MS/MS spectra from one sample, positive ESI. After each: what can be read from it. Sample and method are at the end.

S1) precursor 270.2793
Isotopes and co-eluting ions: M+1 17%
Abundant (50-100%): 55.0551 [C4H7+] / 57.0707 [C4H9+] / 67.0551 [C5H7+] / 69.0707 [C5H9+] / 70.0659 [C4H8N+] / 81.0706 [C6H9+] / 83.0862 [C6H11+] / 95.0861 [C7H11+] / 252.2686 [C17H34N+ (loss of H2O)]. Less abundant (10-50%): 57.0343 [C3H5O+] / 58.0660 [C3H8N+] / 71.0498 [C4H7O+] / 71.0863 [C5H11+] / 79.0550 [C6H7+] / 84.0814 [C5H10N+] / 97.1017 [C7H13+] / 98.0970 [C6H12N+] / 102.0918 [C5H12NO+] / 109.1016 [C8H13+] / 270.2792 [precursor]. Low abundance (0-10%): 51.0710 / 56.0503 [C3H6N+] / 85.1018 [C6H13+] / 88.0763 [C4H10NO+] / 96.0892 / 116.1075 [C6H14NO+] / 116.1204 / 157.8302.
Interpretation: Composition C17H36NO+; not identified further. Confidence 1.00. Retention 13.3 min. CE 55.

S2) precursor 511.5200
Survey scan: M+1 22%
Abundant (50-100%): 256.2638 [C16H34NO+]. Less abundant (10-50%): 57.0708 [C4H9+] / 88.0763 [C4H10NO+] / 102.0919 [C5H12NO+] / 179.0861 / 304.8718. Low abundance (0-10%): 67.0550 [C5H7+] / 69.0710 / 71.0500 / 71.0864 [C5H11+] / 74.0610 [C3H8NO+] / 79.0359 / 80.9005 / 81.0481 / 81.0706 [C6H9+] / 83.0860 [C6H11+] / 95.0863 [C7H11+] / 116.1075 [C6H14NO+] / 178.0780 / 257.2658 / 307.9427 / 440.1863 / 473.6560.
Interpretation: Composition C32H67N2O2+; not identified further. Confidence 1.00. Retention 13.3 min. CE 55.

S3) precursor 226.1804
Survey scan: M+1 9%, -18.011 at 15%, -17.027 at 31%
Abundant (50-100%): 67.0550 [C5H7+] / 69.0707 [C5H9+] / 81.0706 [C6H9+] / 93.0704 [C7H9+] / 95.0862 [C7H11+] / 134.0968. Less abundant (10-50%): 55.0551 [C4H7+] / 57.0707 [C4H9+] / 60.9326 / 60.9556 / 79.0549 [C6H7+] / 80.9158 / 83.0862 [C6H11+] / 91.0548 [C7H7+] / 97.0655 [C6H9O+] / 97.1017 [C7H13+] / 105.0703 [C8H9+] / 107.0861 [C8H11+] / 109.1016 [C8H13+] / 121.0652 [C8H9O+] / 121.1016 [C9H13+] / 128.0625 / 129.0698 / 131.0860 [C10H11+ (loss of C3H13NO2)] / 143.1867 / 155.0602 / 197.1372 / 211.9680.
Interpretation: Composition C13H24NO2+; not identified further. Confidence 1.00. Retention 13.3 min. CE 55.

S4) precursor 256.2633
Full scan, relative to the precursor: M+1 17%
Abundant (50-100%): 57.0707 [C4H9+] / 88.0764 [C4H10NO+] / 256.2638 [precursor]. Less abundant (10-50%): 69.0707 [C5H9+] / 71.0864 [C5H11+] / 74.0609 [C3H8NO+] / 102.0919 [C5H12NO+] / 116.1075 [C6H14NO+]. Low abundance (0-10%): 53.0031 / 55.0551 [C4H7+] / 63.9011 / 67.9448 / 68.0225 / 76.9242 / 76.9678 / 76.9838 / 77.0111 / 81.0706 [C6H9+] / 83.0863 [C6H11+] / 85.1019 [C6H13+] / 100.0764 [C5H10NO+] / 119.9277 / 130.1231 [C7H16NO+] / 158.1541 / 183.9886 / 191.1855 / 218.2402 / 233.0482.
Interpretation: Composition C16H34NO+; not identified further. Likely class: Fatty Acyls. May be an in-source fragment. Confidence 1.00. Retention 13.3 min. CE 55.

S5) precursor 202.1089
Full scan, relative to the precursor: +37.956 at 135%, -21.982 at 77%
Abundant (50-100%): 105.0341 / 120.0561 [C6H6N3+ (loss of C4H6N2)] / 161.0826 [C8H9N4+ (loss of C2H3N)] / 162.0902 [C8H10N4+•]. Less abundant (10-50%): 71.0869 / 72.9442 / 81.0458 [C4H5N2+] / 100.0793 / 102.0471 / 121.0437 / 122.0715 [C6H8N3+ (loss of C4H4N2)] / 132.0555 [C7H6N3+ (loss of C3H6N2)] / 134.0715 [C7H8N3+ (loss of C3H4N2)] / 136.1467 / 159.0665 [C8H7N4+ (loss of C2H5N)] / 183.1742 / 202.1091 [precursor].
Interpretation: Composition C10H12N5+; not identified further. Confidence 0.94. Retention 13.4 min. CE 55.

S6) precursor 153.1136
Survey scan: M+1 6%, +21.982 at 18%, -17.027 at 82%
Abundant (50-100%): 153.1137 [precursor]. Less abundant (10-50%): 55.0551 [C4H7+ (loss of C3H6N4)] / 70.0659 [C4H8N+ (loss of C3H5N3)] / 72.0815 [C4H10N+ (loss of C3H3N3)] / 95.0610 [C5H7N2+ (loss of C2H6N2)] / 110.0717 [C5H8N3+ (loss of C2H5N)] / 111.0794 / 111.0921 [C6H11N2+ (loss of CH2N2)] / 112.0873 [C5H10N3+ (loss of C2H3N)] / 126.1029 [C6H12N3+ (loss of HCN)] / 136.0872 [C7H10N3+ (loss of NH3)]. Low abundance (0-10%): 56.0503 [C3H6N+ (loss of C4H7N3)] / 68.0502 [C4H6N+ (loss of C3H7N3)] / 69.0455 [C3H5N2+ (loss of C4H8N2)] / 69.0707 [C5H9+ (loss of C2H4N4)] / 70.9425 / 71.9410 / 83.0609 [C4H7N2+ (loss of C3H6N2)] / 84.0814 [C5H10N+ (loss of C2H3N3)] / 85.0767 [C4H9N2+ (loss of C3H4N2)] / 93.0705 / 94.0657 [C6H8N+ (loss of CH5N3)] / 95.0861 / 97.0766 [C5H9N2+ (loss of C2H4N2)] / 98.0718 [C4H8N3+ (loss of C3H5N)] / 109.0764 [C6H9N2+ (loss of CH4N2)] / 111.9688 / 135.0918.
Interpretation: Composition C7H13N4+; not identified further. Confidence 0.99. Retention 13.5 min. CE 55.

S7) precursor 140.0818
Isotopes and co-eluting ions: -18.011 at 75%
Abundant (50-100%): 57.9356 / 98.0718 [C4H8N3+ (loss of C2H2O)] / 116.9722 / 122.0716 [C6H8N3+ (loss of H2O)]. Less abundant (10-50%): 56.0504 [C3H6N+ (loss of C3H4N2O)] / 57.0455 [C2H5N2+ (loss of C4H5NO)] / 58.0296 [C2H4NO+ (loss of C4H6N2)] / 82.0659 [C5H8N+ (loss of CH2N2O)] / 140.0821 [precursor]. Low abundance (0-10%): 55.0551 [C4H7+ (loss of C2H3N3O)] / 70.9000 / 71.0737 / 72.0816 [C4H10N+ (loss of C2N2O)] / 88.0141 / 95.0611 [C5H7N2+ (loss of CH3NO)] / 96.0451 [C5H6NO+ (loss of CH4N2)] / 97.0764 [C5H9N2+ (loss of HNCO)] / 98.0969 / 98.9617 / 99.0558 [C4H7N2O+ (loss of C2H3N)] / 129.8817.
Interpretation: Likely formula C6H9N3O ([M+H]+, ion C6H10N3O+). Likely class: Organonitrogen compounds. Confidence 0.95. Retention 13.5 min. CE 55.

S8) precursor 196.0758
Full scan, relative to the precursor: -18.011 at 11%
Abundant (50-100%): 196.0759 [precursor]. Less abundant (10-50%): 178.0654 [C13H8N+ (loss of H2O)] / 179.0732 [C13H9N+•]. Low abundance (0-10%): 141.0699 / 152.0622 / 153.0703 [C12H9+ (loss of HNCO)] / 165.0700 / 167.0858 / 168.0890 / 169.0650 [C12H9O+ (loss of HCN)] / 177.0578 / 177.0699 / 180.0572 / 180.0763.
Interpretation: Likely formula C13H9NO ([M+H]+, ion C13H10NO+). Confidence 0.99. Retention 13.6 min. CE 55.
Structure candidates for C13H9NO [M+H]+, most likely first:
49% N-fluoren-9-ylidenehydroxylamine, ON=C1c2ccccc2-c2ccccc21
3% 5-oxidophenanthridin-5-ium, [O-][n+]1cc2ccccc2c2ccccc21
48% something else

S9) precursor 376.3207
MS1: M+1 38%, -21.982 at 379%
Abundant (50-100%): 121.0652 [C8H9O+]. Less abundant (10-50%): 304.8643. Low abundance (0-10%): 57.0708 [C4H9+] / 74.0217 / 81.0707 / 91.0548 / 93.0706 [C7H9+] / 103.0549 [C8H7+] / 180.0893 / 196.9748 / 304.8855.
Interpretation: Composition C24H42NO2+; not identified further. Likely class: Phenols. Confidence 0.97. Retention 13.6 min. CE 55.

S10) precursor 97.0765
Abundant (50-100%): 97.0766 [precursor]. Less abundant (10-50%): 56.0503 [C3H6N+ (loss of C2H3N)] / 70.0659 [C4H8N+ (loss of HCN)]. Low abundance (0-10%): 53.0394 [C4H5+ (loss of CH4N2)] / 54.0346 [C3H4N+ (loss of C2H5N)] / 55.0551 [C4H7+ (loss of CH2N2)] / 57.0456 [C2H5N2+ (loss of C3H4)] / 57.0582 / 68.0503 [C4H6N+ (loss of CH3N)] / 69.0453 [C3H5N2+ (loss of C2H4)] / 70.9167 / 73.9016 / 80.0502 [C5H6N+ (loss of NH3)] / 81.0454 [C4H5N2+ (loss of CH4)] / 81.0579 / 82.0531 / 93.9681 / 95.0610.
Interpretation: Composition C5H9N2+; not identified further. Confidence 1.00. Retention 13.6 min. CE 55.

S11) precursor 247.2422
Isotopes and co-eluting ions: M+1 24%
Abundant (50-100%): 81.0706 [C6H9+] / 93.0705 [C7H9+] / 95.0861 [C7H11+] / 107.0860 [C8H11+] / 121.1015 [C9H13+] / 135.1171 [C10H15+]. Less abundant (10-50%): 55.0551 [C4H7+] / 67.0550 [C5H7+] / 69.0707 [C5H9+] / 79.0549 [C6H7+] / 91.0549 [C7H7+] / 109.1017 [C8H13+] / 149.1327 [C11H17+ (loss of C7H14)] / 163.1483 [C12H19+ (loss of C6H12)] / 202.8174. Low abundance (0-10%): 57.0707 [C4H9+] / 80.0583 / 83.0862 [C6H11+] / 95.0497 / 97.1018 [C7H13+] / 105.0705 [C8H9+] / 123.1173 [C9H15+] / 177.1639 [C13H21+ (loss of C5H10)] / 202.8061.
Interpretation: Composition C18H31+; not identified further. Confidence 1.00. Retention 13.6 min. CE 55.

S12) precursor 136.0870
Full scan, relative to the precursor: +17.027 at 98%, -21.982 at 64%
Abundant (50-100%): 109.0765 [C6H9N2+ (loss of HCN)] / 136.0871 [precursor]. Less abundant (10-50%): 68.0502 [C4H6N+ (loss of C3H4N2)] / 91.0548 / 94.0657 [C6H8N+ (loss of CH2N2)] / 95.0609 [C5H7N2+ (loss of C2H3N)] / 96.0688 / 97.0639 / 109.0110 / 110.0716 [C5H8N3+ (loss of C2H2)] / 119.0606 [C7H7N2+ (loss of NH3)]. Low abundance (0-10%): 54.0347 [C3H4N+ (loss of C4H6N2)] / 56.0502 [C3H6N+ (loss of C4H4N2)] / 79.0549 [C6H7+ (loss of CH3N3)] / 80.0503 [C5H6N+ (loss of C2H4N2)] / 81.0455 [C4H5N2+ (loss of C3H5N)] / 82.0656 [C5H8N+ (loss of C2H2N2)] / 83.0611 [C4H7N2+ (loss of C3H3N)] / 83.1131 / 92.0502 [C6H6N+ (loss of CH4N2)] / 93.0453 [C5H5N2+ (loss of C2H5N)] / 93.0704 / 95.0733 / 96.0562 [C4H6N3+ (loss of C3H4)] / 108.0559 [C5H6N3+ (loss of C2H4)] / 119.0354 / 121.0639.
Interpretation: Composition C7H10N3+; not identified further. Confidence 1.00. Retention 13.6 min. CE 55.

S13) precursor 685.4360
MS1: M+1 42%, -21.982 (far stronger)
Abundant (50-100%): 178.0779 [C14H10+•] / 179.0859 [C14H11+]. Less abundant (10-50%): 105.0341 [C7H5O+] / 165.0705 [C13H9+] / 180.0892 / 304.8778. Low abundance (0-10%): 57.0707 [C4H9+] / 66.0068 / 92.8868 / 115.1299 / 187.0170 / 189.0307 / 241.0159 / 266.2778 / 295.9483 / 390.3525 / 454.1541 / 538.2110 / 599.0962.
Interpretation: Likely formula C42H63O4P ([M+Na]+, ion C42H63NaO4P+). Likely class: Organic phosphoric acids and derivatives. Another ion of the same compound would help confirm this. Confidence 0.91. Retention 13.7 min. CE 55.

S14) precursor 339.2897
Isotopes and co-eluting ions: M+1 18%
Abundant (50-100%): 55.0551 [C4H7+] / 69.0706 [C5H9+]. Less abundant (10-50%): 57.0343 [C3H5O+] / 57.0707 [C4H9+] / 67.0550 [C5H7+] / 71.0863 [C5H11+] / 79.0549 [C6H7+] / 81.0706 [C6H9+] / 83.0862 [C6H11+] / 93.0705 [C7H9+] / 95.0860 [C7H11+] / 97.1018 [C7H13+] / 107.0859 [C8H11+] / 109.1015 [C8H13+] / 121.1016 [C9H13+]. Low abundance (0-10%): 53.0031 [C3HO+] / 61.0357 / 71.0499 / 73.0652 / 85.1020 / 91.0548 [C7H7+] / 93.0372 / 97.0653 [C6H9O+] / 111.0809 [C7H11O+] / 123.1173 [C9H15+] / 135.1170 [C10H15+] / 165.0703 / 199.1233.
Interpretation: Likely formula C21H40O4 ([M+H-H2O]+, ion C21H39O3+). Likely class: Glycerolipids. Confidence 0.97. Retention 13.7 min. CE 55.

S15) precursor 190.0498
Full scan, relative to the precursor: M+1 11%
Abundant (50-100%): 149.0235 [C8H5O3+ (loss of C2H3N)]. Less abundant (10-50%): 65.0394 [C5H5+] / 121.0287 [C7H5O2+ (loss of C3H3NO)]. Low abundance (0-10%): 93.0340 [C6H5O+ (loss of C4H3NO2)] / 111.0444 / 116.9723 / 121.0398 / 150.0269.
Interpretation: Composition C10H8NO3+; not identified further. Confidence 0.99. Retention 13.7 min. CE 55.

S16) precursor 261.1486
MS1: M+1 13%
Abundant (50-100%): 149.0236 [C8H5O3+]. Less abundant (10-50%): 57.0707 [C4H9+] / 65.0394 [C5H5+] / 121.0288 [C7H5O2+]. Low abundance (0-10%): 71.0863 [C5H11+] / 111.0444 [C6H7O2+] / 121.0399 / 214.9856.
Interpretation: Composition C16H21O3+; not identified further. Likely class: Benzene and substituted derivatives. Confidence 1.00. Retention 13.7 min. CE 55.

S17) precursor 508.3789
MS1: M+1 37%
Abundant (50-100%): 179.0858 [C14H11+]. Less abundant (10-50%): 178.0780 [C14H10+•]. Low abundance (0-10%): 57.0708 [C4H9+] / 71.0863 / 180.0891 / 286.3110 [C18H40NO+].
Interpretation: Best ion formula, uncertain: C33H50NO3+. Confidence 0.78. Retention 13.7 min. CE 55.

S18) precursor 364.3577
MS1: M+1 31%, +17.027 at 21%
Abundant (50-100%): 55.0552 [C4H7+] / 67.0550 [C5H7+] / 69.0707 [C5H9+] / 81.0705 [C6H9+] / 83.0862 [C6H11+] / 95.0863 [C7H11+]. Less abundant (10-50%): 50.0217 / 57.0708 [C4H9+] / 58.9117 / 70.9726 / 71.0733 / 79.0549 [C6H7+] / 88.0880 / 91.0549 [C7H7+] / 93.0705 [C7H9+] / 97.1017 [C7H13+] / 107.0859 [C8H11+] / 109.1016 [C8H13+] / 119.0864 [C9H11+] / 121.1015 [C9H13+] / 165.0704 / 183.0805.
Interpretation: Composition C24H46NO+; not identified further. Confidence 1.00. Retention 13.7 min. CE 55.

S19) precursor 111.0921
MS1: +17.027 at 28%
Abundant (50-100%): 70.0659 [C4H8N+ (loss of C2H3N)] / 111.0921 [precursor]. Less abundant (10-50%): 68.0503 [C4H6N+ (loss of C2H5N)]. Low abundance (0-10%): 56.0503 [C3H6N+ (loss of C3H5N)] / 69.0455 [C3H5N2+ (loss of C3H6)] / 69.0707 [C5H9+ (loss of CH2N2)] / 71.0612 [C3H7N2+ (loss of C3H4)] / 83.0611 [C4H7N2+ (loss of C2H4)] / 84.0815 [C5H10N+ (loss of HCN)] / 85.0767 [C4H9N2+ (loss of C2H2)] / 88.0049 / 93.0453 / 94.0657 [C6H8N+ (loss of NH3)] / 95.0609 [C5H7N2+ (loss of CH4)] / 96.0564 / 96.0689.
Interpretation: Composition C6H11N2+; not identified further. Confidence 1.00. Retention 13.7 min. CE 55.

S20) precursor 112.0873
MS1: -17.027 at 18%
Abundant (50-100%): 70.0659 [C4H8N+ (loss of CH2N2)] / 112.0874 [precursor]. Less abundant (10-50%): 57.0708 [C4H9+ (loss of CHN3)] / 71.0612 [C3H7N2+ (loss of C2H3N)] / 85.0767 [C4H9N2+ (loss of HCN)] / 95.0610 [C5H7N2+ (loss of NH3)]. Low abundance (0-10%): 53.0031 / 54.0347 [C3H4N+ (loss of C2H6N2)] / 56.0504 [C3H6N+ (loss of C2H4N2)] / 58.0660 / 68.0503 [C4H6N+ (loss of CH4N2)] / 70.0296 / 71.0694 / 71.0863 / 83.0610 [C4H7N2+ (loss of CH3N)] / 84.0814 / 94.0657 / 96.0688 / 96.0815 / 97.0641 / 110.0717.
Interpretation: Likely formula C5H9N3 ([M+H]+, ion C5H10N3+). Confidence 0.98. Retention 13.8 min. CE 55.

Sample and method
Organism or sample type: Bacteroides thetaiotaomicron
Mass spectrometer: Thermo Q-Exactive HF
Strain: ATCC 29148
Method: Fmoc-derivatization-LC-HRMS
Treatment: 13C-labelled inulin tracer
Material: microbial cells
Time: 24 h
This injection: sample source: Bacteroides thetaiotaomicron cells
Data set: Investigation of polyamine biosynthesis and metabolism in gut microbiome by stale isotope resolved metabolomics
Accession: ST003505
